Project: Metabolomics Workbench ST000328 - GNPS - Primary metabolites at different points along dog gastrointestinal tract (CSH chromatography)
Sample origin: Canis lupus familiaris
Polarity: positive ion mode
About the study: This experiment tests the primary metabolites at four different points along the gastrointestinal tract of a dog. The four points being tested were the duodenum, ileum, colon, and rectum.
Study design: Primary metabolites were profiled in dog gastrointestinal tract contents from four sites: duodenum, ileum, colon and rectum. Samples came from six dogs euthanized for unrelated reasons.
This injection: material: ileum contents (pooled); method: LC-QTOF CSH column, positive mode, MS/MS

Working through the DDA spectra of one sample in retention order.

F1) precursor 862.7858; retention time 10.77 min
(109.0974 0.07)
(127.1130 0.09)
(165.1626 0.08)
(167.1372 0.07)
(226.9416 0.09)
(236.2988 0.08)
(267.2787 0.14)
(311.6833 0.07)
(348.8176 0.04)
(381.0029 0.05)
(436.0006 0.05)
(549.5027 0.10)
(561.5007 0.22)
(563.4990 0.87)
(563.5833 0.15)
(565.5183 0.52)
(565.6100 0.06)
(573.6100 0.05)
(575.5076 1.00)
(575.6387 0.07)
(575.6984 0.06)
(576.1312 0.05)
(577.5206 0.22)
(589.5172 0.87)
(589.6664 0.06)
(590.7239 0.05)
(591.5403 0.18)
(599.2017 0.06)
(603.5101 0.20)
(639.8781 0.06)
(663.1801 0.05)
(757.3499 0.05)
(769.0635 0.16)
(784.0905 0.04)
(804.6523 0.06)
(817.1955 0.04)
The ion is C54H104NO6+. Class: Glycerolipids. (p = 0.98).
Peak formulas, by exact mass: 165.1626: C12H21+; 563.4990: C36H67O4+; 565.5183: C36H69O4+; 589.5172: C38H69O4+

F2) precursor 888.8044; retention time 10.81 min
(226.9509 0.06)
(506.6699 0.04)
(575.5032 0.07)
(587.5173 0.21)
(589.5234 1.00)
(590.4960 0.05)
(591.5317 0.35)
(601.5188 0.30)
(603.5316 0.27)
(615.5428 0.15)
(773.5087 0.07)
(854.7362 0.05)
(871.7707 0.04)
The ion is C56H106NO6+. Class: Glycerolipids. (p = 1.00).
Peak formulas, by exact mass: 575.5032: C37H67O4+; 591.5317: C38H71O4+; 601.5188: C39H69O4+; 603.5316: C39H71O4+; 871.7707: C56H103O6+ (NH3 lost)

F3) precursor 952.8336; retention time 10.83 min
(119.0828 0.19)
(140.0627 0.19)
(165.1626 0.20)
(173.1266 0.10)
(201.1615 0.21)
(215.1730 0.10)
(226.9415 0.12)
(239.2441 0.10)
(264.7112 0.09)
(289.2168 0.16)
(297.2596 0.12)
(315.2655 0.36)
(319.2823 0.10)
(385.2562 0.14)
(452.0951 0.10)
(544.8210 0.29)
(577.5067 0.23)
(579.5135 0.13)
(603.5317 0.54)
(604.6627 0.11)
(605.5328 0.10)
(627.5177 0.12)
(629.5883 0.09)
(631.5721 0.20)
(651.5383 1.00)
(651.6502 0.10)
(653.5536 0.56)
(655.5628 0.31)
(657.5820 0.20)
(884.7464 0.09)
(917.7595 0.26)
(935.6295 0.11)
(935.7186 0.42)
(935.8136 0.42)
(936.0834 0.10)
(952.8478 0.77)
The ion is C61H110NO6+. Class: Glycerolipids. (p = 0.98).
Peak formulas, by exact mass: 165.1626: C12H21+; 319.2823: C18H39O4+; 385.2562: C21H37O6+; 577.5067: C36H67NO4+•; 579.5135: C40H67O2+; 603.5317: C39H71O4+; 605.5328: C38H71NO4+•; 627.5177: C40H69NO4+•; 651.5383: C39H73NO6+•; 655.5628: C43H75O4+; 657.5820: C43H77O4+

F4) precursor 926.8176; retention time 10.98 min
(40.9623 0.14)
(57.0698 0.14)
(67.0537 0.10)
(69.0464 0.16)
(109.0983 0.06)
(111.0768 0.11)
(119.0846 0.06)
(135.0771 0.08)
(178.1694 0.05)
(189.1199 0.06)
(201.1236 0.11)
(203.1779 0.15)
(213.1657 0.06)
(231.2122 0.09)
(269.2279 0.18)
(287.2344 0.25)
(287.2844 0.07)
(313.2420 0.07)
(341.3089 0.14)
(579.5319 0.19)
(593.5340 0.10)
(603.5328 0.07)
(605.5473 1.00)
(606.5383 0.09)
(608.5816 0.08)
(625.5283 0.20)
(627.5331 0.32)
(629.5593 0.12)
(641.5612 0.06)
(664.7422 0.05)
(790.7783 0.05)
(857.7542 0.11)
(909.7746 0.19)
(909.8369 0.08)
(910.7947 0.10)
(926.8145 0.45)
triacylglycerol; TG 56:5; C59H104O6; [M+NH4]+.
Peak formulas, by exact mass: 57.0698: C4H9+; 67.0537: C5H7+; 119.0846: C9H11+; 203.1779: C15H23+; 579.5319: C37H71O4+; 603.5328: C39H71O4+; 605.5473: C39H73O4+; 627.5331: C41H71O4+; 790.7783: C55H100NO+; 857.7542: C55H101O6+ (C4H7N lost); 926.8145: precursor

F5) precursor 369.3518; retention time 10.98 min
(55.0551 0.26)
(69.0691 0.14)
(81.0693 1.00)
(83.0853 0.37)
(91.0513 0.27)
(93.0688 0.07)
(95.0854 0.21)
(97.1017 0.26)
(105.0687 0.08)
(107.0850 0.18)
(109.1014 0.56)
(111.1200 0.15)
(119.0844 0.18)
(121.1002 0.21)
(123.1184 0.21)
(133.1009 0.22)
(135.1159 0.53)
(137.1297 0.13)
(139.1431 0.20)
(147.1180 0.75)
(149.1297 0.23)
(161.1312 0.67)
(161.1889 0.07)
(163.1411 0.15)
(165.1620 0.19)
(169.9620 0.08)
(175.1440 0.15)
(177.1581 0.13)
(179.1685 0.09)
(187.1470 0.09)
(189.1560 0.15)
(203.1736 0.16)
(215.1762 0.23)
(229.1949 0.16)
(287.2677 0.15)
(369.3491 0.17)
The ion is C27H45+. Class: Steroids and steroid derivatives. (p = 1.00).
Candidates, with the chance of each: Cholestan-3-One, CC(C)CCCC(C)C1CCC2C3CCC4CC(=O)CCC4(C)C3CCC12C as [M+H-H2O]+ 0.18; 5-beta-cholestan-3-beta,6-beta-diol, CC(C)CCCC(C)C1CCC2C3CC(O)C4CC(O)CCC4(C)C3CCC12C as [M+H-2H2O]+ 0.07; 5beta-cholestane-3alpha,7alpha-diol, CC(C)CCCC(C)C1CCC2C3C(O)CC4CC(O)CCC4(C)C3CCC12C as [M+H-2H2O]+ 0.06; 5alpha-Hydroxycholesterol, CC(C)CCCC(C)C1CCC2C3CCC4(O)CC(O)CCC4(C)C3CCC12C as [M+H-2H2O]+ 0.06; CC(C)CCCC(C)C1CCC2C3CCC4CC(O)CC(O)C4(C)C3CCC12C as [M+H-2H2O]+ 0.05; something else 0.58
Peak formulas, by exact mass: 69.0691: C5H9+; 81.0693: C6H9+; 83.0853: C6H11+; 93.0688: C7H9+; 95.0854: C7H11+; 97.1017: C7H13+; 105.0687: C8H9+; 107.0850: C8H11+; 109.1014: C8H13+; 119.0844: C9H11+; 121.1002: C9H13+; 133.1009: C10H13+; 135.1159: C10H15+; 161.1312: C12H17+; 187.1470: C14H19+; 229.1949: C17H25+; 369.3491: precursor

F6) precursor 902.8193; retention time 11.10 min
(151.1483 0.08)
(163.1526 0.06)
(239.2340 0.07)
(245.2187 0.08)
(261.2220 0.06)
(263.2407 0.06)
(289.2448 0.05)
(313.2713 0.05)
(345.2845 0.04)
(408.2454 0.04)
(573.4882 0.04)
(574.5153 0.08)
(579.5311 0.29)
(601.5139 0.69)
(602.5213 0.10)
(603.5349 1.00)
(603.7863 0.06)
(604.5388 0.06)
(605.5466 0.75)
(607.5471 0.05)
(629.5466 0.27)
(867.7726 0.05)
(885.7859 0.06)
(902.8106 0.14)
Level 3: TG 54:3 | C57H104O6 | [M+NH4]+. Sum composition; the individual chains are not resolved.
Peak formulas, by exact mass: 151.1483: C11H19+; 313.2713: C19H37O3+; 573.4882: C37H65O4+; 574.5153: C37H68NO3+; 579.5311: C37H71O4+; 603.5349: C39H71O4+; 605.5466: C39H73O4+; 629.5466: C41H73O4+; 885.7859: C57H105O6+ (NH3 lost); 902.8106: precursor

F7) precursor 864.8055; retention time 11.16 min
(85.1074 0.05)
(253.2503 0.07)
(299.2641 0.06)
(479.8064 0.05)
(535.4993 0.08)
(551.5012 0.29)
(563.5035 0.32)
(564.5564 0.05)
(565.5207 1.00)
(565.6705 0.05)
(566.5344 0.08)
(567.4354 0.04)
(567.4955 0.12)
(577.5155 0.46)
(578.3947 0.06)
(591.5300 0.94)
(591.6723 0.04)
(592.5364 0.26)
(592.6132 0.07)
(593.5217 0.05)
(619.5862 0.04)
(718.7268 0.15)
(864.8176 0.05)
Lipid: TG 51:1 (C54H102O6, [M+NH4]+). Sum composition; the individual chains are not resolved.
Peak formulas, by exact mass: 551.5012: C35H67O4+; 563.5035: C36H67O4+; 567.4955: C35H67O5+; 577.5155: C37H69O4+; 591.5300: C38H71O4+

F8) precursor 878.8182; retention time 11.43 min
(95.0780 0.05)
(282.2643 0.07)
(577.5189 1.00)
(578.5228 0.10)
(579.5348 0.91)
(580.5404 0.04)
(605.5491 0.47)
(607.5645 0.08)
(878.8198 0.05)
triacylglycerol; TG 52:1; C55H104O6; [M+NH4]+.
Peak formulas, by exact mass: 577.5189: C37H69O4+; 579.5348: C37H71O4+; 605.5491: C39H73O4+; 607.5645: C39H75O4+; 878.8198: precursor

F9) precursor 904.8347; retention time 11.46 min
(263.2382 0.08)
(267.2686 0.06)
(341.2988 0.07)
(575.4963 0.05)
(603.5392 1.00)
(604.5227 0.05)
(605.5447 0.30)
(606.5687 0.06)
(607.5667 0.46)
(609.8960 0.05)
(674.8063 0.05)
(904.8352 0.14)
The ion is C57H110NO6+. Class: Glycerolipids. (p = 1.00)

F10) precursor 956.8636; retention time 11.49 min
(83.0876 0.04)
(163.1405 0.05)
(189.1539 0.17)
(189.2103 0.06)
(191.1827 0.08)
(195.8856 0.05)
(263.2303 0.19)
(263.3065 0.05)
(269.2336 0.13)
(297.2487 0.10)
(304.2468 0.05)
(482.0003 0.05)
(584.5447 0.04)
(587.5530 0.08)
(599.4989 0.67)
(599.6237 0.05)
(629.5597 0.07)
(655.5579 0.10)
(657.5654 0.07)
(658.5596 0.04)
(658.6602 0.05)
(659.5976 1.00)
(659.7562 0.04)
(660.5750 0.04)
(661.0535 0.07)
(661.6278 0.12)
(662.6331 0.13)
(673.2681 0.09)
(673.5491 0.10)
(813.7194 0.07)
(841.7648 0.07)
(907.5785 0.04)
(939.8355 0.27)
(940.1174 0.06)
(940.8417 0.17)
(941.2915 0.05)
[M+NH4]+ of TG 58:4, C61H110O6 (rule-based lipid annotation). Only the total of carbons and double bonds is known.
Peak formulas, by exact mass: 304.2468: C16H34NO4+; 599.4989: C39H67O4+; 659.5976: C43H79O4+; 662.6331: C47H82O+•; 939.8355: C61H111O6+ (NH3 lost); 940.8417: C61H112O6+•

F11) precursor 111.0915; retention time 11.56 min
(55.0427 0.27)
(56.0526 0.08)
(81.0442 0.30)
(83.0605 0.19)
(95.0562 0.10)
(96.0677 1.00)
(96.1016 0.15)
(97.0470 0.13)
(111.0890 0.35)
The ion is C6H11N2+. Class: Azoles. (p = 1.00).
Peak formulas, by exact mass: 81.0442: C4H5N2+ (C2H6 lost); 83.0605: C4H7N2+ (C2H4 lost)

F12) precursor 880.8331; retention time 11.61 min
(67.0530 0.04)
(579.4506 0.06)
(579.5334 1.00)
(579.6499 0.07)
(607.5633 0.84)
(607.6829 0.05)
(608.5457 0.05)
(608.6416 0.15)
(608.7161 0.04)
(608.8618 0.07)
Lipid: TG 52:0 (C55H106O6, [M+NH4]+).
Peak formulas, by exact mass: 67.0530: C5H7+; 579.5334: C37H71O4+; 607.5633: C39H75O4+

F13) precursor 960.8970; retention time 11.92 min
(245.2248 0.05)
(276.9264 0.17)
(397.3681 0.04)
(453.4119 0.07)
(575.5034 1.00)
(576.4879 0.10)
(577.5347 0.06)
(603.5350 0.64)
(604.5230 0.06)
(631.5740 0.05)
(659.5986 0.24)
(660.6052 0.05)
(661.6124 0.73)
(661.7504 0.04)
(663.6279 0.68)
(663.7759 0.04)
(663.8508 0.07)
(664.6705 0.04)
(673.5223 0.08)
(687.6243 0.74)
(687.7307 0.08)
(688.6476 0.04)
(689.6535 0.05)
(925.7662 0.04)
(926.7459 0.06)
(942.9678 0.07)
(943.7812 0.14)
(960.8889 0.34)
[M+NH4]+ of TG 58:2, C61H114O6 (rule-based lipid annotation).
Peak formulas, by exact mass: 245.2248: C18H29+; 575.5034: C37H67O4+; 603.5350: C39H71O4+; 661.6124: C43H81O4+; 663.6279: C43H83O4+; 687.6243: C45H83O4+; 960.8889: precursor

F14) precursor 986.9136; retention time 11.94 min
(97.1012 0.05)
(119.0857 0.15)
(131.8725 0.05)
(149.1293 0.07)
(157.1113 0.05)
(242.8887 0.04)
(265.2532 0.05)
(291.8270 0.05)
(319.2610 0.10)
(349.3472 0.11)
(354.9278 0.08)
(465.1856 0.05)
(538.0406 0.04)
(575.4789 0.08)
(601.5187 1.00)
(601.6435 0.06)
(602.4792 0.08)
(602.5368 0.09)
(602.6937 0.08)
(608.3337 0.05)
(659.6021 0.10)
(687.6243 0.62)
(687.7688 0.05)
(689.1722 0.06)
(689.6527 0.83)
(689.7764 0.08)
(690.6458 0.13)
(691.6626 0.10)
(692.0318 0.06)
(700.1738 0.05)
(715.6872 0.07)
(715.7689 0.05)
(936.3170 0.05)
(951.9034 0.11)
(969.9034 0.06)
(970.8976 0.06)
Tentative composition C63H120NO6+.
Peak formulas, by exact mass: 97.1012: C7H13+; 119.0857: C9H11+; 319.2610: C21H35O2+; 601.5187: C39H69O4+; 687.6243: C45H83O4+; 687.7688: C49H99+; 715.7689: C50H99O+

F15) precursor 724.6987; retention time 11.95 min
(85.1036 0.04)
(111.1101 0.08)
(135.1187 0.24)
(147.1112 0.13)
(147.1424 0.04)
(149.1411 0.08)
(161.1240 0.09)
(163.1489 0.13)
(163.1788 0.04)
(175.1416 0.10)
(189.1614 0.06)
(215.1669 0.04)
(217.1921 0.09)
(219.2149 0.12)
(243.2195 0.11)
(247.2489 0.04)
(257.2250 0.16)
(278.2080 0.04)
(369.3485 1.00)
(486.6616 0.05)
[M+NH4]+ of CE 22:1, C49H86O2 (rule-based lipid annotation).
Peak formulas, by exact mass: 257.2250: C19H29+; 369.3485: C27H45+

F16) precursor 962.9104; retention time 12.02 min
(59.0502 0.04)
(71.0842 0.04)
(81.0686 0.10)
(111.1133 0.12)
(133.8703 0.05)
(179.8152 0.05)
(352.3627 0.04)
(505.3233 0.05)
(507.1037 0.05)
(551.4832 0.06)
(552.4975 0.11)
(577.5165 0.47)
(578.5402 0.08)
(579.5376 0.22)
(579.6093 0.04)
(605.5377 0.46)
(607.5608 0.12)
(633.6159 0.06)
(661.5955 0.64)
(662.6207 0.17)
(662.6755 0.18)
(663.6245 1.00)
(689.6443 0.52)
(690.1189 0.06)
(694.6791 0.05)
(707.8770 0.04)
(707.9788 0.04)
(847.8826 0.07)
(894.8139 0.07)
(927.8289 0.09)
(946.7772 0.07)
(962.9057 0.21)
The ion is C61H120NO6+. Class: Glycerolipids. (p = 0.95).
Peak formulas, by exact mass: 81.0686: C6H9+; 552.4975: C34H66NO4+; 577.5165: C37H69O4+; 605.5377: C38H71NO4+•; 633.6159: C42H81O3+; 661.5955: C42H79NO4+•; 662.6755: C44H88NO2+; 663.6245: C43H83O4+; 689.6443: C45H85O4+; 847.8826: C57H115O3+; 962.9057: precursor

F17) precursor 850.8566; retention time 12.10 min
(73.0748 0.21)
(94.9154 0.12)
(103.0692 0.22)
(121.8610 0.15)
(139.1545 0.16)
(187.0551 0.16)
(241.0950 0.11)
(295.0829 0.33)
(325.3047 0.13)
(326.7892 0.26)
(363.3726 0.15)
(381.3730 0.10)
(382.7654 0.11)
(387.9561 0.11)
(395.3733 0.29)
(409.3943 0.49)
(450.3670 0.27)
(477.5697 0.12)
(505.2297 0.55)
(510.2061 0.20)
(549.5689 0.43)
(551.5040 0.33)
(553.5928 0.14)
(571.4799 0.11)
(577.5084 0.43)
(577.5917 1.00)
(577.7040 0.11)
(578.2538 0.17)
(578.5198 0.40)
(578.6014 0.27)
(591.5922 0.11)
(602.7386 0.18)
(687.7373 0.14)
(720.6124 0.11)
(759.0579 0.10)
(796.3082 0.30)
Unknown.

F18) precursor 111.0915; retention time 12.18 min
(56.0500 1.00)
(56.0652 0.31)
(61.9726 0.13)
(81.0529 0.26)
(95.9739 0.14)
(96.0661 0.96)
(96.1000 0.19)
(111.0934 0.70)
No annotation.

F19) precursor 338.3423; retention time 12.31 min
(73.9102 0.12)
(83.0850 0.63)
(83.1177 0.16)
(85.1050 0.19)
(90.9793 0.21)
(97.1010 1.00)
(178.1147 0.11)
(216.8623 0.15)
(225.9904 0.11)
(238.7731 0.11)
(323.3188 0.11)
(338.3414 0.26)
The ion is C22H44NO+. (p = 0.98).
Peak formulas, by exact mass: 83.0850: C6H11+; 97.1010: C7H13+; 338.3414: precursor
